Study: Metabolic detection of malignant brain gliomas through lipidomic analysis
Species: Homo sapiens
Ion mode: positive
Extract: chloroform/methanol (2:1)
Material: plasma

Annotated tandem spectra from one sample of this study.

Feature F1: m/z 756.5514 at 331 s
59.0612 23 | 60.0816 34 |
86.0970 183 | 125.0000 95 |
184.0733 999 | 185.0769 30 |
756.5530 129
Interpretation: Fragments are those of a phosphatidylcholine. Mass fits PC 34:3, C42H78NO8P, as [M+H]+.
Peaks: 86.0970 C5H12N+; 125.0000 C2H6O4P+; 756.5530 precursor

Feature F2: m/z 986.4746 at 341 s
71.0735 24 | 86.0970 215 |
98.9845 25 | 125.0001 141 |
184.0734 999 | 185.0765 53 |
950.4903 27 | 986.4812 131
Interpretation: Not annotated.

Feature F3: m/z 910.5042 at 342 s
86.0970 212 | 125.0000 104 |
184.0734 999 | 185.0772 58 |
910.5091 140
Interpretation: No annotation.

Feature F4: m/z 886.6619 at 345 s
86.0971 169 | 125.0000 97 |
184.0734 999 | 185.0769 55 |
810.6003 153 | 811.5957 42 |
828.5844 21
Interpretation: Unassigned.

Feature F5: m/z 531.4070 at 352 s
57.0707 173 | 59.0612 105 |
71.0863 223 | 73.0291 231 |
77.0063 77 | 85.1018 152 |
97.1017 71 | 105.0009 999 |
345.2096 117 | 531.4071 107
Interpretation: C30H58O5S, [M+H]+: CCCCCCCCCCCCOC(=O)CCSCCC(=O)OCCCCCCC(O)CCCCC or an isomer (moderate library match). Chain isomers are possible.
Peaks: 71.0863 C5H11+; 73.0291 C3H5O2+; 77.0063 C2H5OS+; 85.1018 C6H13+; 97.1017 C7H13+; 105.0009 C3H5O2S+; 345.2096 C18H33O4S+; 531.4071 precursor

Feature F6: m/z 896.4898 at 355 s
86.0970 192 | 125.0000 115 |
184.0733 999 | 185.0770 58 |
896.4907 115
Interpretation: Unassigned.

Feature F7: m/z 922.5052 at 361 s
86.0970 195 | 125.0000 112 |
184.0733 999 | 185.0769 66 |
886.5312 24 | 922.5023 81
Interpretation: No annotation.

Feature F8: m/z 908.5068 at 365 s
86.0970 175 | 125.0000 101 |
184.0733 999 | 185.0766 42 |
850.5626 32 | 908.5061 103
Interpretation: No annotation.

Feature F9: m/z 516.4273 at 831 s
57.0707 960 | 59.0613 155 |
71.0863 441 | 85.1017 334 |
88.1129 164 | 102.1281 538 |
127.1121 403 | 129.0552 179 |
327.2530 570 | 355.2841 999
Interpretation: Ion formula C29H58NO6+; adduct and structure open. (p = 1.00).
Peaks: 57.0707 C4H9+; 71.0863 C5H11+; 85.1017 C6H13+; 127.1121 C8H15O+; 129.0552 C6H9O3+; 327.2530 C19H35O4+; 355.2841 C21H39O4+

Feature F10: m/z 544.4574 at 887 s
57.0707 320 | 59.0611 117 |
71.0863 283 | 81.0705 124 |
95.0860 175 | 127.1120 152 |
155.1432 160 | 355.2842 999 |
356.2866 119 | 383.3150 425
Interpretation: C31H62NO6+; most likely C31H58O6 as [M+NH4]+. No structure assigned. (p = 0.99).
Peaks: 57.0707 C4H9+; 71.0863 C5H11+; 81.0705 C6H9+; 95.0860 C7H11+; 127.1120 C8H15O+; 155.1432 C10H19O+; 355.2842 C21H39O4+; 383.3150 C23H43O4+

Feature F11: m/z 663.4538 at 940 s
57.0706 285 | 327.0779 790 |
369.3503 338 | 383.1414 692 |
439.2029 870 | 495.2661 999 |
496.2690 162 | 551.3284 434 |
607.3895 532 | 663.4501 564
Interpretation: No annotation.
